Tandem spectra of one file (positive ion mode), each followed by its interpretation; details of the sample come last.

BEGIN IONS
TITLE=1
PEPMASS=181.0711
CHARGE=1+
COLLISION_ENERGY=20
42.0096 13
42.0343 100 C2H4N+
43.0170 35 C2H3O+
43.0296 39
43.0421 14
44.9805 20
54.0330 18 C3H4N+
54.0419 17
55.0291 74 C2H3N2+
56.0477 9
56.0537 12
60.0201 22
61.0275 9 C2H5O2+
67.0423 10
69.0459 73
70.0473 12
73.0516 14
80.0511 17
82.0644 19 C5H8N+ loss of C2HN3O2
120.0440 18
124.0499 57 C5H6N3O+ loss of C2H3NO
125.0703 9 C6H9N2O+ loss of CN2O
135.0020 12
138.0656 39 C6H8N3O+ loss of HNCO
163.0612 12 C7H7N4O+ loss of H2O
167.0675 14
168.0383 16
181.0716 83 precursor
END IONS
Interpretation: C7H9N4O2+; most likely C7H8N4O2 as [M+H]+. No structure assigned. Estimated probability 0.93. Elutes at 116 s.
Candidates for C7H8N4O2 [M+H]+, with the chance of each: 1,8-dimethyl-3,7-dihydropurine-2,6-dione, Cc1nc2[nH]c(=O)n(C)c(=O)c2[nH]1 (0.16); 3,6-dimethyl-7,9-dihydropurine-2,8-dione, Cc1nc(=O)n(C)c2[nH]c(=O)[nH]c12 (0.13); Paraxanthine, Cn1c(O)nc2ncn(C)c2c1=O (0.12); 1,7-dimethyl-9H-purine-6,8-dione, Cn1cnc2[nH]c(=O)n(C)c2c1=O (0.06); something else (0.53)

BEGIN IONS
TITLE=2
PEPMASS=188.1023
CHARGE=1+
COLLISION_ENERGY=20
41.0390 27 C3H5+
43.0174 72 C2H3O+
43.0295 57
44.0221 17
44.0538 10
53.0011 22 C3HO+
53.0383 14 C4H5+
55.0543 44 C4H7+
55.0742 11
56.0499 19 C3H6N+
57.0700 59 C4H9+
59.0470 15
60.0563 51
67.0535 22 C5H7+
70.0666 23
71.0581 17
84.0440 20 C4H6NO+
84.0803 100 C5H10N+
85.0652 13 C5H9O+
99.0680 12
100.0753 17 C5H10NO+ loss of C2H4N2O2
130.0475 21
END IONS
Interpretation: C7H14N3O3+; most likely C7H13N3O3 as [M+H]+. No structure assigned. Estimated probability 0.92. Elutes at 116 s.
Candidates for C7H13N3O3 [M+H]+, with the chance of each: 6-(diaminomethylideneamino)-2-oxohexanoic acid, NC(N)=NCCCCC(=O)C(=O)O (0.22); 5-guanidino-3-methyl-2-oxopentanoic acid, CC(CCNC(=N)N)C(=O)C(=O)O (0.14); something else (0.64)

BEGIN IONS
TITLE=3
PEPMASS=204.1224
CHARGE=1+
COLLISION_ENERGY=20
42.0347 4
43.0176 35 C2H3O+
44.0496 9 C2H6N+
44.9983 2
45.0323 3
56.0499 2
57.0337 10 C3H5O+
58.0653 11 C3H8N+
59.0728 2
60.0442 2
60.0805 61 C3H10N+
72.0455 4
73.0284 2
84.0796 2 C5H10N+
85.0283 100 C4H5O2+
86.0310 5
88.0866 2
100.0754 8
102.9512 2
113.1145 2
114.0878 2
126.0920 2
130.0842 4
131.0879 2
141.1026 2
144.0998 2
145.0491 7 C6H9O4+ loss of C3H9N
204.1231 7 precursor
END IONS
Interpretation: Formula C9H18NO4, ion [M]+. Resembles Acetylcarnitine (CC(=O)OC(CC(=O)O)C[N+](C)(C)C) but not peak for peak; possibly an isomer. Lipid shorthand: CAR 2:0. Elutes at 116 s.

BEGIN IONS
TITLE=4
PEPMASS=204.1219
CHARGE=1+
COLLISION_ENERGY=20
41.0380 2
41.0459 2
42.0341 4
43.0177 44 C2H3O+
43.0411 2
43.0539 1
44.0225 2
44.0501 2 C2H6N+
45.9991 1
54.0337 2
57.0334 20 C3H5O+
57.0686 2
58.0368 2
58.0651 12 C3H8N+
60.0807 79 C3H10N+
61.0873 2
72.0484 3
84.0811 6 C5H10N+
84.9942 2
85.0281 100 C4H5O2+
85.0643 2
86.0327 5
96.0811 2
100.0754 9
144.1012 5 C7H14NO2+ loss of C2H4O2
145.0496 6 C6H9O4+ loss of C3H9N
167.1182 2
204.1254 4
END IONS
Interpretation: [M]+ of C9H18NO4. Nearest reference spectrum Acetylcarnitine, CC(=O)OC(CC(=O)O)C[N+](C)(C)C; the fit is partial, so an isomer is as likely. Class: Lipids and lipid-like molecules / Fatty Acyls. Elutes at 117 s.

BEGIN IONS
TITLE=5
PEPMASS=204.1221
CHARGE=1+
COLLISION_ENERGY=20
41.0383 2
42.0339 3
43.0179 42 C2H3O+
43.0422 1
44.0491 5 C2H6N+
45.0581 6
55.0529 2
56.0502 2
57.0333 8 C3H5O+
57.0703 2
58.0652 9 C3H8N+
58.9957 2
59.0707 2
60.0806 66 C3H10N+
61.0092 2
61.0876 1
72.0443 4
72.0807 4
84.0811 4 C5H10N+
84.9711 1
85.0279 100 C4H5O2+
86.0319 6
100.0759 5
112.1090 1
130.0862 2
144.1015 3
145.0476 3
204.1209 6 precursor
END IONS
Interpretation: Tentative: Acetylcarnitine (C9H18NO4, [M]+), CC(=O)OC(CC(=O)O)C[N+](C)(C)C, or a close isomer. Lipid shorthand: CAR 2:0. Belongs to Lipids and lipid-like molecules > Fatty Acyls. Elutes at 118 s.

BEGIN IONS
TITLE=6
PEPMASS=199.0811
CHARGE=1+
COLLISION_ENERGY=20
42.0342 44 C2H4N+
43.0179 68 C2H3O+
43.0303 16
44.0363 6
44.0495 25 C2H6N+
45.0447 35
46.9099 3
53.0381 20 C4H5+
55.0298 16 C2H3N2+
55.0412 18
56.0500 10 C3H6N+
57.0701 15 C4H9+
58.0284 15 C2H4NO+
58.0656 13 C3H8N+
84.0322 16
121.0743 24
124.0498 100 C5H6N3O+ loss of C2H5NO2
126.0904 16
138.0664 22 C6H8N3O+ loss of CH3NO2
153.9892 7
157.0693 37
181.0708 36 C7H9N4O2+ loss of H2O
181.1464 10
END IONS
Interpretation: The ion is C7H11N4O3+. This ion alone may not settle the call. Estimated probability 0.91. Elutes at 119 s.

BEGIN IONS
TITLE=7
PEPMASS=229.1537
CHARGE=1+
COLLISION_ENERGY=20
41.0379 1
43.0168 1 C2H3O+
58.0370 1
58.0650 11 C3H8N+
59.0703 1
60.0806 20 C3H10N+
61.0934 1
70.0650 25 C4H8N+
71.0676 1
98.0983 2
99.0623 1
112.0752 1
114.0563 2
114.0908 1 C6H12NO+
116.0689 3
124.0747 7 C7H10NO+
126.0904 2 C7H12NO+
142.0857 31 C7H12NO2+ loss of C4H9NO
143.0892 4
169.0966 1
170.0824 3
171.0916 1
183.1483 1
195.0757 1
196.0590 1
201.1615 1
213.0954 1
229.1539 100 precursor
END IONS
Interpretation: The ion is C11H21N2O3+. Likely class: Carboxylic acids and derivatives. Estimated probability 0.99. Elutes at 120 s.

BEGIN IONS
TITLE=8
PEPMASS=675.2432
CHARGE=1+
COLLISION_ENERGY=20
42.0390 23
96.0425 26
114.0658 21
126.0533 24
138.0551 64 C7H8NO2+
144.0648 45 C6H10NO3+
145.0457 22
152.0305 28
167.0326 26 C8H7O4+
204.0863 100 C8H14NO5+
222.0975 24
223.0995 42
225.0893 23 C15H13O2+
231.0702 31 C6H15O9+
252.0916 22 C20H12+•
254.0815 24
274.0904 44 C11H16NO7+
292.0976 48 C21H12N2+•
362.1116 21
365.0050 19
366.1354 35 C24H18N2O2+•
384.1528 21
386.9994 32 C5H11N2O18+
454.1555 19 C17H28NO13+
462.0681 20
484.0530 22
657.2349 34 C25H41N2O18+ loss of H2O
660.2380 23
END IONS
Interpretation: C25H43N2O19+; most likely C25H42N2O19 as [M+H]+. No structure assigned. Estimated probability 1.00. Elutes at 120 s.
Candidates for C25H42N2O19 [M+H]+, with the chance of each: Adgggg, CC(=O)NC1C(O)CC(OC2C(O)C(CO)OC(OC3C(O)C(CO)OC(O)C3NC(C)=O)C2O)(C(=O)O)OC1C(O)C(O)CO (0.49); 6'-SLN, CC(=O)NC1C(O)OC(CO)C(OC2OC(COC3(C(=O)O)CC(O)C(NC(C)=O)C(C(O)C(O)CO)O3)C(O)C(O)C2O)C1O (0.08); 3'-SLN, CC(=O)NC1C(O)OC(CO)C(OC2OC(CO)C(O)C(OC3(C(=O)O)CC(O)C(NC(C)=O)C(C(O)C(O)CO)O3)C2O)C1O (0.06); CC(=O)NC1C(O)CC(OCC2OC(OC3C(O)C(CO)OC(O)C3NC(C)=O)C(O)C(O)C2O)(C(=O)O)OC1C(O)C(O)CO (0.04); 3-Sialyl-N-acetyllactosamine, CC(=O)NC1OC(CO)C(OC2OC(CO)C(O)C(OC3(C(=O)O)CC(O)C(NC(C)=O)C(C(O)C(O)CO)O3)C2O)C(O)C1O (0.04); something else (0.29)

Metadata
Source: Homo sapiens
Mass spectrometer: Bruker TIMS tof MS
Extract: FASP residue (concentrate)
Material: urine
Sample: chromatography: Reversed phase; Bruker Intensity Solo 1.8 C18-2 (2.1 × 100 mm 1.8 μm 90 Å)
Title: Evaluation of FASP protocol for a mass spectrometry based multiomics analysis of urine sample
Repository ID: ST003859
